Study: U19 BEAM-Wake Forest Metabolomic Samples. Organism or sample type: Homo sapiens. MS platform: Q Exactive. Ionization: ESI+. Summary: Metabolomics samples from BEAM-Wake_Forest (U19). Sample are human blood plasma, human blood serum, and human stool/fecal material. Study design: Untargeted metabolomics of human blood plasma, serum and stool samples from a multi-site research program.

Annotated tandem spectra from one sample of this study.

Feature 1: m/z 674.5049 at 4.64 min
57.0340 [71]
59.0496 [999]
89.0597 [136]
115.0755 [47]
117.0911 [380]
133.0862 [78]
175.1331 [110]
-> Assigned ions: 117.0911 C6H13O2+, 89.0597 C4H9O2+, 59.0496 C3H7O+. Best structure, with high confidence: PPG (11), CC(O)COC(C)COC(C)COC(C)COC(C)COC(C)COC(C)COC(C)COC(C)COC(C)COC(C)CO (C33H68O12, [M+NH4]+). Class: Organooxygen compounds. (p = 0.91).
Ranked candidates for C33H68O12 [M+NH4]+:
  PPG (11), CC(O)COC(C)COC(C)COC(C)COC(C)COC(C)COC(C)COC(C)COC(C)COC(C)COC(C)CO, p=0.91
  something else, p=0.09

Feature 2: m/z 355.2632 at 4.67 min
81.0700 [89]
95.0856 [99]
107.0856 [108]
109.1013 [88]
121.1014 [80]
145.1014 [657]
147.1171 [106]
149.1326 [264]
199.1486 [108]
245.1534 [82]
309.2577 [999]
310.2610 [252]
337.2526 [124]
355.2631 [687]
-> Assigned ions: 337.2526 C24H33O+, 309.2577 C23H33+, 199.1486 C15H19+, 149.1326 C11H17+, 145.1014 C11H13+, 107.0856 C8H11+. Ion formula C24H35O2+; adduct and structure open. Class: Steroids and steroid derivatives. (p = 1.00)

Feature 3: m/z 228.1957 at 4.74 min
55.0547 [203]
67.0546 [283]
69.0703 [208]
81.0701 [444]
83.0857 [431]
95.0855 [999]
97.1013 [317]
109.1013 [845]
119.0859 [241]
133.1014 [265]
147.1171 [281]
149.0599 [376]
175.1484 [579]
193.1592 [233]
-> Fragment formulas: 175.1484 C13H19+, 109.1013 C8H13+, 95.0855 C7H11+. Ion formula C13H26NO2+; adduct and structure open. Class: Fatty Acyls. (p = 1.00)

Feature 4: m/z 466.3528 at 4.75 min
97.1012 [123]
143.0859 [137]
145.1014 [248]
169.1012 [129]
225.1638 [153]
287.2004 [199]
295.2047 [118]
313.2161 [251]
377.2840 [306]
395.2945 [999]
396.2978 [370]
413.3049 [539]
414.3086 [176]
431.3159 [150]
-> Assigned ions: 413.3049 C27H41O3+, 395.2945 C27H39O2+, 377.2840 C27H37O+. Ion C27H48NO5+, likely [M+NH4]+ of C27H44O5; structure open. Class: Steroids and steroid derivatives. (p = 0.98).
Ranked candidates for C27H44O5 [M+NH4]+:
  3alpha,12alpha-Dihydroxy-7-oxo-5beta-cholestan-26-oic acid, CC(CCCC(C)C1CCC2C3C(=O)CC4CC(O)CCC4(C)C3CC(O)C12C)C(=O)O, p=0.15
  CC1(C)CCC(C(C)(O)C2CCC3(O)C4=CCC5CC(O)C(O)CC5(C)C4CCC23C)O1, p=0.04
  something else, p=0.81

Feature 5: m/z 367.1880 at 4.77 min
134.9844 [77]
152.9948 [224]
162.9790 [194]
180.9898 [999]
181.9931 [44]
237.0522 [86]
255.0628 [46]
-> Peaks explained: 180.9898 C4H6O6P+, 162.9790 C4H4O5P+, 152.9948 C3H6O5P+. Ion C16H32O7P+, likely [M+H]+ of C16H31O7P; structure open. Class: Organic phosphonic acids and derivatives. (p = 0.94).
Ranked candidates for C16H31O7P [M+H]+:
  CCCCOC(=O)CC(C(=O)O)P(=O)(OCCCC)OCCCC (in silico), p=0.07
  CCCCOC(=O)CC(C(=O)OCCCC)P(=O)(OCC)OCC (in silico), p=0.05
  something else, p=0.88

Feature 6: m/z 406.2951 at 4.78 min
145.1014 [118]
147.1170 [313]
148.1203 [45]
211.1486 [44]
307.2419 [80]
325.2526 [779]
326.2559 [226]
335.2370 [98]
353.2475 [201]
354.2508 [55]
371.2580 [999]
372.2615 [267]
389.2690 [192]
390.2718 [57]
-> Ion C24H40NO4+, likely [M+NH4]+ of C24H36O4; structure open. Class: Steroids and steroid derivatives. (p = 0.98).
Ranked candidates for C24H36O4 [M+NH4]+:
  3,12-Diketocholanic acid, CC(CCC(=O)O)C1CCC2C3CCC4CC(=O)CCC4(C)C3CC(=O)C12C, p=0.45
  3,7-Diketocholanic acid, CC(CCC(=O)O)C1CCC2C3C(=O)CC4CC(=O)CCC4(C)C3CCC12C, p=0.07
  something else, p=0.48

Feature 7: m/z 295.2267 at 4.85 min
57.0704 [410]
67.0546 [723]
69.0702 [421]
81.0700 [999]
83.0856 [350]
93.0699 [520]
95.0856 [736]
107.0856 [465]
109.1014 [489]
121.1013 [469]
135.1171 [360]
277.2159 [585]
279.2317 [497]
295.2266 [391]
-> Fragments: 95.0856 C7H11+, 81.0700 C6H9+. Ion formula C18H31O3+; adduct and structure open. (p = 1.00)

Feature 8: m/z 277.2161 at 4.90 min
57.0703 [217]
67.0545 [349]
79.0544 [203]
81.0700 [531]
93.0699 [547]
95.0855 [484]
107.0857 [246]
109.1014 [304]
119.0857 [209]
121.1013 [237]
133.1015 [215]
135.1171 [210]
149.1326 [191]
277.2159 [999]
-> Fragments: 95.0855 C7H11+, 93.0699 C7H9+, 81.0700 C6H9+, 67.0545 C5H7+. Ion formula C18H29O2+; adduct and structure open. Possibly formed in the source. (p = 1.00)

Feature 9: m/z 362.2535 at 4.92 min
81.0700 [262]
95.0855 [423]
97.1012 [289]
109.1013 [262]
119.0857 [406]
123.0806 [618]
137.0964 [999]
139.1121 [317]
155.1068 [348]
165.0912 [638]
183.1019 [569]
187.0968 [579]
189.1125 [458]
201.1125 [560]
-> Peaks explained: 201.1125 C10H17O4+, 187.0968 C9H15O4+, 183.1019 C10H15O3+, 165.0912 C10H13O2+, 137.0964 C9H13O+, 123.0806 C8H11O+. Ion C18H36NO6+, likely [M+NH4]+ of C18H32O6; structure open. Class: Fatty Acyls. (p = 0.98)

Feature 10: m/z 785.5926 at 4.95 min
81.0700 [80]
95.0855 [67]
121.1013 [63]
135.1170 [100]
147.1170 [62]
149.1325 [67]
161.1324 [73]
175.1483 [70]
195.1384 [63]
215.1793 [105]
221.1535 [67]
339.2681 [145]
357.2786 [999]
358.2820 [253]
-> Fragments: 357.2786 C24H37O2+, 339.2681 C24H35O+, 215.1793 C16H23+, 135.1170 C10H15+. Ion formula C48H81O8+; adduct and structure open. Class: Steroids and steroid derivatives. (p = 1.00).
Ranked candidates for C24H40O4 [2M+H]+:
  Deoxycholic acid, CC(CCC(=O)O)C1CCC2C3CCC4CC(O)CCC4(C)C3CC(O)C12C, p=0.30
  ChenoDeoxyCholic acid, CC(CCC(=O)O)C1CCC2C3C(O)CC4CC(O)CCC4(C)C3CCC12C, p=0.13
  Hyodeoxycholic acid, CC(CCC(=O)O)C1CCC2C3CC(O)C4CC(O)CCC4(C)C3CCC12C, p=0.05
  CC(CCC(=O)O)C1CCC2C3CCC4CC(O)CCC4(C)C3C(O)CC12C, p=0.04
  1beta,3alpha-Dihydroxy-5beta-cholan-24-oic Acid, CC(CCC(=O)O)C1CCC2C3CCC4CC(O)CC(O)C4(C)C3CCC12C, p=0.03
  something else, p=0.45

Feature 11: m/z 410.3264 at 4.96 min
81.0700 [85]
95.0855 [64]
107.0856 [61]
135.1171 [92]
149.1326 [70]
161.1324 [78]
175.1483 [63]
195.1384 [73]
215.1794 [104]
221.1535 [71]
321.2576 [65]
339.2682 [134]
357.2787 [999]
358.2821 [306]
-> Fragments: 357.2787 C24H37O2+, 339.2682 C24H35O+, 215.1794 C16H23+, 135.1171 C10H15+. [M+NH4]+, C24H40O4, CC(CCC(=O)O)C1CCC2C3CCC4CC(O)CCC4(C)C3CC(O)C12C, Deoxycholic acid [level 2] The spectrum does not separate it from ChenoDeoxyCholic acid (CC(CCC(=O)O)C1CCC2C3C(O)CC4CC(O)CCC4(C)C3CCC12C). Class: Lipids and lipid-like molecules / Steroids and steroid derivatives.

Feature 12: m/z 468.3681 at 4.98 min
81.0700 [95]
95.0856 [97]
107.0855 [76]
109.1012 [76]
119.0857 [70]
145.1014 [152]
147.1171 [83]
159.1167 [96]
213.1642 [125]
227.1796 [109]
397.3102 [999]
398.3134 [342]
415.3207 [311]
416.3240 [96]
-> Fragment formulas: 415.3207 C27H43O3+, 397.3102 C27H41O2+, 227.1796 C17H23+, 213.1642 C16H21+, 145.1014 C11H13+, 95.0856 C7H11+. C27H46O5, seen as [M+NH4]+. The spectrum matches trihydroxycholestanoic acid, C1C(O)CCC2(C)C1CC(O)C1C2CC(O)C2(C)C(C(C)CCCC(C)C(=O)O)CCC12 (MSI level 2). (Steroids and steroid derivatives)
